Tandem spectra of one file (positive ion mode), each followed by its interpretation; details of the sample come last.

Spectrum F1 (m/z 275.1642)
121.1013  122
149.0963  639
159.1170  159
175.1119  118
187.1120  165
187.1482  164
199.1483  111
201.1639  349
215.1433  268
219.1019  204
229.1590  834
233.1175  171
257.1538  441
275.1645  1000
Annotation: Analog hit: Terrecyclic Acid | C=C1C(=O)CC2C3CCC(C(=O)O)C12CC3(C)C | [M+H]+ | delta +26.0157 | +C2H2. So [M+H]+ of C17H22O3. The formula is firmer than the structure. Observed at 595 s.
Peak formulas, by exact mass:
- 275.1645 C17H23O3+ (precursor)
- 257.1538 C17H21O2+
- 229.1590 C16H21O+
- 219.1019 C13H15O3+
- 215.1433 C15H19O+
- 201.1639 C15H21+
- 187.1482 C14H19+
- 187.1120 C13H15O+
- 175.1119 C12H15O+
- 159.1170 C12H15+
- 149.0963 C10H13O+
- 121.1013 C9H13+

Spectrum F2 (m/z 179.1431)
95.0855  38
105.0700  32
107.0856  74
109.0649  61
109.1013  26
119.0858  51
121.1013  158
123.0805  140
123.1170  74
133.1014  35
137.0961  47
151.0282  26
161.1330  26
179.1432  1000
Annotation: The ion is C12H19O+. Confidence 1.00. Observed at 598 s.
Peak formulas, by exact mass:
- 179.1432 C12H19O+ (precursor)
- 161.1330 C12H17+
- 137.0961 C9H13O+
- 133.1014 C10H13+
- 123.1170 C9H15+
- 123.0805 C8H11O+
- 121.1013 C9H13+
- 119.0858 C9H11+
- 109.1013 C8H13+
- 109.0649 C7H9O+
- 107.0856 C8H11+
- 105.0700 C8H9+
- 95.0855 C7H11+

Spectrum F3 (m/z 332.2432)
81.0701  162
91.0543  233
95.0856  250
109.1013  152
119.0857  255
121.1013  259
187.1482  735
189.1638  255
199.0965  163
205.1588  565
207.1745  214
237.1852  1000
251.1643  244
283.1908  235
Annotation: C17H34NO5+; most likely C17H30O5 as [M+NH4]+. No structure assigned. Confidence 0.97. Observed at 598 s.
Peak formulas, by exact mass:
- 283.1908 C16H27O4+
- 251.1643 C15H23O3+
- 237.1852 C15H25O2+
- 207.1745 C14H23O+
- 205.1588 C14H21O+
- 189.1638 C14H21+
- 187.1482 C14H19+
- 121.1013 C9H13+
- 119.0857 C9H11+
- 109.1013 C8H13+
- 95.0856 C7H11+
- 91.0543 C7H7+
- 81.0701 C6H9+

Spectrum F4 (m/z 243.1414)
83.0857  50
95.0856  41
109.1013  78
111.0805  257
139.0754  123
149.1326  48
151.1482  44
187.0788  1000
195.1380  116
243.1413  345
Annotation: Tentative composition C13H23O2S+. Confidence 0.87. Observed at 605 s.
Peak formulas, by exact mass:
- 243.1413 C13H23O2S+ (precursor)
- 195.1380 C12H19O2+
- 187.0788 C9H15O2S+
- 151.1482 C11H19+
- 149.1326 C11H17+
- 139.0754 C8H11O2+
- 111.0805 C7H11O+
- 109.1013 C8H13+
- 95.0856 C7H11+
- 83.0857 C6H11+

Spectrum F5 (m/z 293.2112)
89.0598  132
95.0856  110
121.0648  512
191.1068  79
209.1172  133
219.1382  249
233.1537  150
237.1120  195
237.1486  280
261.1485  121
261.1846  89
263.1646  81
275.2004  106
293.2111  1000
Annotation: The ion is C18H29O3+. Confidence 0.96. Observed at 614 s.
Peak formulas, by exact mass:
- 293.2111 C18H29O3+ (precursor)
- 275.2004 C18H27O2+
- 263.1646 C16H23O3+
- 261.1846 C17H25O2+
- 237.1486 C14H21O3+
- 233.1537 C15H21O2+
- 219.1382 C14H19O2+
- 209.1172 C12H17O3+
- 191.1068 C12H15O2+
- 121.0648 C8H9O+
- 95.0856 C7H11+

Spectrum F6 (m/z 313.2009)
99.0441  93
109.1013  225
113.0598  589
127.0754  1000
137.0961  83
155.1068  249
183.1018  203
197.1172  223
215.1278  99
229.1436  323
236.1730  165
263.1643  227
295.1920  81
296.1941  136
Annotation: The ion is C17H29O5+. Confidence 0.91. Observed at 617 s.
Peak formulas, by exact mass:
- 263.1643 C16H23O3+
- 229.1436 C12H21O4+
- 215.1278 C11H19O4+
- 197.1172 C11H17O3+
- 183.1018 C10H15O3+
- 155.1068 C9H15O2+
- 137.0961 C9H13O+
- 127.0754 C7H11O2+
- 113.0598 C6H9O2+
- 109.1013 C8H13+
- 99.0441 C5H7O2+

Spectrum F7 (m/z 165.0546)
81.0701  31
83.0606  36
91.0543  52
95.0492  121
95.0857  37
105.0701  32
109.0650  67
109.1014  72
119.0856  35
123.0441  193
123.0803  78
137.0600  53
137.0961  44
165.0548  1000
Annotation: The ion is C9H9O3+. Confidence 1.00. Observed at 618 s.
Peak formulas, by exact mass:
- 165.0548 C9H9O3+ (precursor)
- 137.0600 C8H9O2+
- 123.0441 C7H7O2+
- 109.0650 C7H9O+
- 95.0492 C6H7O+
- 91.0543 C7H7+
- 81.0701 C6H9+

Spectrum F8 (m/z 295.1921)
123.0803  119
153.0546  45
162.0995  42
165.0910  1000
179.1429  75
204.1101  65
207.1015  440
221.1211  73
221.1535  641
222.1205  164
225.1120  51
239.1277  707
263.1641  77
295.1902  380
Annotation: Not annotated. Observed at 618 s.

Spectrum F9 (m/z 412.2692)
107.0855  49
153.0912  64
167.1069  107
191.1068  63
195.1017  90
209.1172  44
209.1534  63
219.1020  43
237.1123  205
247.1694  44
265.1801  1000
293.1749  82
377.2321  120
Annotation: C22H38NO6+; most likely C22H34O6 as [M+NH4]+. No structure assigned. Confidence 0.92. Observed at 620 s.
Peak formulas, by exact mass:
- 377.2321 C22H33O5+
- 293.1749 C17H25O4+
- 265.1801 C16H25O3+
- 247.1694 C16H23O2+
- 237.1123 C13H17O4+
- 219.1020 C13H15O3+
- 209.1534 C13H21O2+
- 209.1172 C12H17O3+
- 195.1017 C11H15O3+
- 191.1068 C12H15O2+
- 167.1069 C10H15O2+
- 153.0912 C9H13O2+
- 107.0855 C8H11+

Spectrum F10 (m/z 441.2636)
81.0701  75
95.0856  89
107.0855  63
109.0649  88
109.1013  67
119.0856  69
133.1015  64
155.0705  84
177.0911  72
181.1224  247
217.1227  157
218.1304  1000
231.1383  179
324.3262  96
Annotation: The ion is C27H37O5+. Confidence 0.91. Observed at 625 s.
Peak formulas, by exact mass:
- 231.1383 C15H19O2+
- 218.1304 C14H18O2+•
- 217.1227 C14H17O2+
- 181.1224 C11H17O2+
- 177.0911 C11H13O2+
- 155.0705 C8H11O3+
- 133.1015 C10H13+
- 119.0856 C9H11+
- 109.1013 C8H13+
- 109.0649 C7H9O+
- 107.0855 C8H11+
- 95.0856 C7H11+
- 81.0701 C6H9+

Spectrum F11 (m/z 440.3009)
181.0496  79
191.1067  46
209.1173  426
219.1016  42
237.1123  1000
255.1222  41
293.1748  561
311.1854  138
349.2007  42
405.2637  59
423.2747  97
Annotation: C24H42NO6+; most likely C24H38O6 as [M+NH4]+. No structure assigned. Confidence 0.98. Observed at 633 s.
Peak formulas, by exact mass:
- 423.2747 C24H39O6+
- 405.2637 C24H37O5+
- 311.1854 C17H27O5+
- 293.1748 C17H25O4+
- 255.1222 C13H19O5+
- 237.1123 C13H17O4+
- 219.1016 C13H15O3+
- 209.1173 C12H17O3+
- 191.1067 C12H15O2+
- 181.0496 C9H9O4+

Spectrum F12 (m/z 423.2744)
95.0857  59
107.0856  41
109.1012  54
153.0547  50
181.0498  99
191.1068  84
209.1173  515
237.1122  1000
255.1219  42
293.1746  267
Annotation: The ion is C24H39O6+. Confidence 0.95. Observed at 633 s.
Peak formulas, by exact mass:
- 293.1746 C17H25O4+
- 255.1219 C13H19O5+
- 237.1122 C13H17O4+
- 209.1173 C12H17O3+
- 191.1068 C12H15O2+
- 181.0498 C9H9O4+
- 153.0547 C8H9O3+
- 109.1012 C8H13+
- 107.0856 C8H11+
- 95.0857 C7H11+

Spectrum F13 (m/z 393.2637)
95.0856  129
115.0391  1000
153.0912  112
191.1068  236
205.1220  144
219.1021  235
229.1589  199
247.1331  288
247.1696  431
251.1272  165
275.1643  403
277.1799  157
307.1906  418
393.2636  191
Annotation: The ion is C23H37O5+. Confidence 0.99. Observed at 634 s.
Peak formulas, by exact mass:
- 393.2636 C23H37O5+ (precursor)
- 307.1906 C18H27O4+
- 277.1799 C17H25O3+
- 275.1643 C17H23O3+
- 251.1272 C14H19O4+
- 247.1696 C16H23O2+
- 247.1331 C15H19O3+
- 229.1589 C16H21O+
- 219.1021 C13H15O3+
- 205.1220 C13H17O2+
- 191.1068 C12H15O2+
- 153.0912 C9H13O2+
- 115.0391 C5H7O3+
- 95.0856 C7H11+

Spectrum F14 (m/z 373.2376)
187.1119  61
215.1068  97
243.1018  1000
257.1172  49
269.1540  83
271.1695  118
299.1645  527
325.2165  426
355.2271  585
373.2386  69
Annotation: The ion is C23H33O4+. Confidence 1.00. Observed at 635 s.
Peak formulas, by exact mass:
- 373.2386 C23H33O4+ (precursor)
- 355.2271 C23H31O3+
- 325.2165 C22H29O2+
- 299.1645 C19H23O3+
- 271.1695 C18H23O2+
- 269.1540 C18H21O2+
- 257.1172 C16H17O3+
- 243.1018 C15H15O3+
- 215.1068 C14H15O2+
- 187.1119 C13H15O+

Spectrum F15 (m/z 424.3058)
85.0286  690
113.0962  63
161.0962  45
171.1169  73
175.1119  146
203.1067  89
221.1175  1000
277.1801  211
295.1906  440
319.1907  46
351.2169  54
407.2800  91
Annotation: C24H42NO5+; most likely C24H38O5 as [M+NH4]+. No structure assigned. Confidence 0.91. Observed at 638 s.
Peak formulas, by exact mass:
- 407.2800 C24H39O5+
- 351.2169 C20H31O5+
- 295.1906 C17H27O4+
- 277.1801 C17H25O3+
- 221.1175 C13H17O3+
- 203.1067 C13H15O2+
- 175.1119 C12H15O+
- 171.1169 C13H15+
- 161.0962 C11H13O+
- 113.0962 C7H13O+
- 85.0286 C4H5O2+

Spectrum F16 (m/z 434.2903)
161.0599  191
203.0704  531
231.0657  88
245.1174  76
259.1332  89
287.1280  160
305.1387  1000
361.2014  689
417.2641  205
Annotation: C25H40NO5+; most likely C25H36O5 as [M+NH4]+. No structure assigned. Confidence 0.97. Observed at 640 s.
Peak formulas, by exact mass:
- 417.2641 C25H37O5+
- 361.2014 C21H29O5+
- 305.1387 C17H21O5+
- 259.1332 C16H19O3+
- 245.1174 C15H17O3+
- 231.0657 C13H11O4+
- 203.0704 C12H11O3+
- 161.0599 C10H9O2+

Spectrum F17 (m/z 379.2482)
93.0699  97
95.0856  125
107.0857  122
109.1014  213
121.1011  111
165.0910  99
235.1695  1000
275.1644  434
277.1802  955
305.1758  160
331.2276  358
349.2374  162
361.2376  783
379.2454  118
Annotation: The ion is C22H35O5+. Confidence 0.98. Observed at 641 s.
Peak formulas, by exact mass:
- 379.2454 C22H35O5+ (precursor)
- 361.2376 C22H33O4+
- 349.2374 C21H33O4+
- 331.2276 C21H31O3+
- 305.1758 C18H25O4+
- 277.1802 C17H25O3+
- 275.1644 C17H23O3+
- 235.1695 C15H23O2+
- 165.0910 C10H13O2+
- 121.1011 C9H13+
- 109.1014 C8H13+
- 107.0857 C8H11+
- 95.0856 C7H11+
- 93.0699 C7H9+

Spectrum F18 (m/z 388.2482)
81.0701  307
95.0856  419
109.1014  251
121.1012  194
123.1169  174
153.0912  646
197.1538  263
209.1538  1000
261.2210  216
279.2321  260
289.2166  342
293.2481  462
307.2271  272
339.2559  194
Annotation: Tentative composition C23H34NO4+. Confidence 0.90. Observed at 643 s.
Peak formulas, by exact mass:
- 307.2271 C19H31O3+
- 289.2166 C19H29O2+
- 279.2321 C18H31O2+
- 261.2210 C18H29O+
- 209.1538 C13H21O2+
- 197.1538 C12H21O2+
- 153.0912 C9H13O2+
- 123.1169 C9H15+
- 121.1012 C9H13+
- 109.1014 C8H13+
- 95.0856 C7H11+
- 81.0701 C6H9+

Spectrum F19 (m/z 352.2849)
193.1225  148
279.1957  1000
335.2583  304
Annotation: The ion is C21H38NO3+. Confidence 0.99. Observed at 643 s.
Peak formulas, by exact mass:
- 335.2583 C21H35O3+
- 279.1957 C17H27O3+
- 193.1225 C12H17O2+

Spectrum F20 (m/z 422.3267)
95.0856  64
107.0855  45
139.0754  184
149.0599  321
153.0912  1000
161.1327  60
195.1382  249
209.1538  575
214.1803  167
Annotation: Tentative composition C25H44NO4+. Confidence 0.89. Observed at 645 s.
Peak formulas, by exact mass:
- 214.1803 C12H24NO2+
- 209.1538 C13H21O2+
- 195.1382 C12H19O2+
- 161.1327 C12H17+
- 153.0912 C9H13O2+
- 149.0599 C9H9O2+
- 139.0754 C8H11O2+
- 107.0855 C8H11+
- 95.0856 C7H11+

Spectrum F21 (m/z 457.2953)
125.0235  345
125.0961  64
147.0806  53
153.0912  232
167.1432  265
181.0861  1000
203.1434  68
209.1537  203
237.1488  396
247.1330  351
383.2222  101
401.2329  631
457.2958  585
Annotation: The ion is C28H41O5+. Confidence 0.97. Observed at 646 s.
Peak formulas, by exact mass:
- 457.2958 C28H41O5+ (precursor)
- 401.2329 C24H33O5+
- 383.2222 C24H31O4+
- 247.1330 C15H19O3+
- 237.1488 C14H21O3+
- 209.1537 C13H21O2+
- 203.1434 C14H19O+
- 181.0861 C10H13O3+
- 167.1432 C11H19O+
- 153.0912 C9H13O2+
- 147.0806 C10H11O+
- 125.0961 C8H13O+
- 125.0235 C6H5O3+

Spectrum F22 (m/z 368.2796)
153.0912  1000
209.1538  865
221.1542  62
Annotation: The ion is C21H38NO4+. Confidence 0.95. Observed at 648 s.
Peak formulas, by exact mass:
- 221.1542 C14H21O2+
- 209.1538 C13H21O2+
- 153.0912 C9H13O2+

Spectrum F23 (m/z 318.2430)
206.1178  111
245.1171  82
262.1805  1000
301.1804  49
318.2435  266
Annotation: C20H32NO2+; most likely C20H31NO2 as [M+H]+. No structure assigned. Confidence 0.88. Observed at 650 s.
Peak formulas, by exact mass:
- 318.2435 C20H32NO2+ (precursor)
- 262.1805 C16H24NO2+
- 206.1178 C12H16NO2+

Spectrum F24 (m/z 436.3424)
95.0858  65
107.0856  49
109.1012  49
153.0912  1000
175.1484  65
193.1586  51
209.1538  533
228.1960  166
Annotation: Tentative composition C26H46NO4+. Confidence 0.77. Observed at 650 s.
Peak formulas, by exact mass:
- 228.1960 C13H26NO2+
- 209.1538 C13H21O2+
- 193.1586 C13H21O+
- 175.1484 C13H19+
- 153.0912 C9H13O2+
- 109.1012 C8H13+
- 107.0856 C8H11+
- 95.0858 C7H11+

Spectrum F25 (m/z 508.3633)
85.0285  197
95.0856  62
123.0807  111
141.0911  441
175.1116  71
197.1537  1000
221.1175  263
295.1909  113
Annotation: Tentative composition C29H50NO6+. Confidence 0.80. Observed at 655 s.
Peak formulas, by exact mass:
- 295.1909 C17H27O4+
- 221.1175 C13H17O3+
- 197.1537 C12H21O2+
- 175.1116 C12H15O+
- 141.0911 C8H13O2+
- 123.0807 C8H11O+
- 95.0856 C7H11+
- 85.0285 C4H5O2+

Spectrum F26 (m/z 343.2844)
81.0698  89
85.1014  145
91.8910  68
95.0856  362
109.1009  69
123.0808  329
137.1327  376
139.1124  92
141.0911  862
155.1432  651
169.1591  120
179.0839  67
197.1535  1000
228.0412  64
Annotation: C20H39O4+; most likely C20H38O4 as [M+H]+. No structure assigned. Confidence 0.76. Observed at 656 s.
Peak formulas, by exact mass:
- 197.1535 C12H21O2+
- 169.1591 C11H21O+
- 155.1432 C10H19O+
- 141.0911 C8H13O2+
- 139.1124 C9H15O+
- 137.1327 C10H17+
- 123.0808 C8H11O+
- 109.1009 C8H13+
- 95.0856 C7H11+
- 85.1014 C6H13+
- 81.0698 C6H9+

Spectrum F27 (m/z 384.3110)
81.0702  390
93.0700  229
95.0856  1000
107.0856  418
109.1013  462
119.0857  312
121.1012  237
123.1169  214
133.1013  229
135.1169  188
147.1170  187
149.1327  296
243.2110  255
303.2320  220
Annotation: C22H42NO4+; most likely C22H38O4 as [M+NH4]+. No structure assigned. Class: Prenol lipids. Confidence 0.99. Observed at 657 s.
Peak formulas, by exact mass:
- 303.2320 C20H31O2+
- 149.1327 C11H17+
- 147.1170 C11H15+
- 135.1169 C10H15+
- 133.1013 C10H13+
- 123.1169 C9H15+
- 121.1012 C9H13+
- 119.0857 C9H11+
- 109.1013 C8H13+
- 107.0856 C8H11+
- 95.0856 C7H11+
- 93.0700 C7H9+
- 81.0702 C6H9+

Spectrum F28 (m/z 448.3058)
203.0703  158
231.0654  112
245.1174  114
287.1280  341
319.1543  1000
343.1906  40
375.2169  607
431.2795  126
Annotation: Tentative composition C26H42NO5+. Confidence 0.71. Observed at 659 s.
Peak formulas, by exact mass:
- 431.2795 C26H39O5+
- 375.2169 C22H31O5+
- 319.1543 C18H23O5+
- 245.1174 C15H17O3+
- 231.0654 C13H11O4+
- 203.0703 C12H11O3+

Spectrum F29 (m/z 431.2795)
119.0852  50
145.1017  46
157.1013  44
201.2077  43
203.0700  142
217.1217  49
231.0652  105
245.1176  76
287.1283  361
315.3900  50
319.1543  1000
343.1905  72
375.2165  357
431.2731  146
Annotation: C26H39O5+; most likely C26H38O5 as [M+H]+. No structure assigned. Confidence 0.84. Observed at 660 s.
Peak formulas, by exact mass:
- 375.2165 C22H31O5+
- 343.1905 C21H27O4+
- 319.1543 C18H23O5+
- 287.1283 C17H19O4+
- 245.1176 C15H17O3+
- 231.0652 C13H11O4+
- 217.1217 C14H17O2+
- 203.0700 C12H11O3+
- 157.1013 C12H13+
- 145.1017 C11H13+
- 119.0852 C9H11+

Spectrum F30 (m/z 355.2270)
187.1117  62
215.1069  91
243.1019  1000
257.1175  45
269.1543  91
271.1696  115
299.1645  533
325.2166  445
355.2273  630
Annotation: The ion is C23H31O3+. Confidence 0.99. Observed at 662 s.
Peak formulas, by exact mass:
- 355.2273 C23H31O3+ (precursor)
- 325.2166 C22H29O2+
- 299.1645 C19H23O3+
- 271.1696 C18H23O2+
- 269.1543 C18H21O2+
- 257.1175 C16H17O3+
- 243.1019 C15H15O3+
- 215.1069 C14H15O2+
- 187.1117 C13H15O+

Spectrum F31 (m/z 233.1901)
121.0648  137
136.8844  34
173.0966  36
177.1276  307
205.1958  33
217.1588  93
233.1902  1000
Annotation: The ion is C16H25O+. Confidence 1.00. Observed at 668 s.
Peak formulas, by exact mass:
- 233.1902 C16H25O+ (precursor)
- 217.1588 C15H21O+
- 205.1958 C15H25+
- 177.1276 C12H17O+
- 121.0648 C8H9O+

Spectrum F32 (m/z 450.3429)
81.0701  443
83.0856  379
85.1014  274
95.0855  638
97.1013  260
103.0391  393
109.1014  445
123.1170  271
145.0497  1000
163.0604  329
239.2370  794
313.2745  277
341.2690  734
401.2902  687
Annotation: C23H48NO7+; most likely C23H44O7 as [M+NH4]+. No structure assigned. Confidence 0.99. Observed at 675 s.
Peak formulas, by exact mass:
- 401.2902 C22H41O6+
- 341.2690 C20H37O4+
- 313.2745 C19H37O3+
- 239.2370 C16H31O+
- 163.0604 C6H11O5+
- 145.0497 C6H9O4+
- 123.1170 C9H15+
- 109.1014 C8H13+
- 103.0391 C4H7O3+
- 97.1013 C7H13+
- 95.0855 C7H11+
- 85.1014 C6H13+
- 83.0856 C6H11+
- 81.0701 C6H9+

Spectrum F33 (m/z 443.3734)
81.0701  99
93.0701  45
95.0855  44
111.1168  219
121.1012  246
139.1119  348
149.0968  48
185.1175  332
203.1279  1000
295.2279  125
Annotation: C26H51O5+; most likely C26H50O5 as [M+H]+. No structure assigned. Class: Fatty Acyls. Confidence 0.95. Observed at 684 s.
Peak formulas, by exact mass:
- 203.1279 C10H19O4+
- 185.1175 C10H17O3+
- 149.0968 C10H13O+
- 139.1119 C9H15O+
- 121.1012 C9H13+
- 111.1168 C8H15+
- 95.0855 C7H11+
- 93.0701 C7H9+
- 81.0701 C6H9+

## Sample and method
Source given for the study: Ocean Environmental Samples
MS platform: Q Exactive
Sample metadata: method: Q Exactive LC-MS
Data set: 220420 PlumesBlooms EnvMetabOrbi
Tags: Ocean
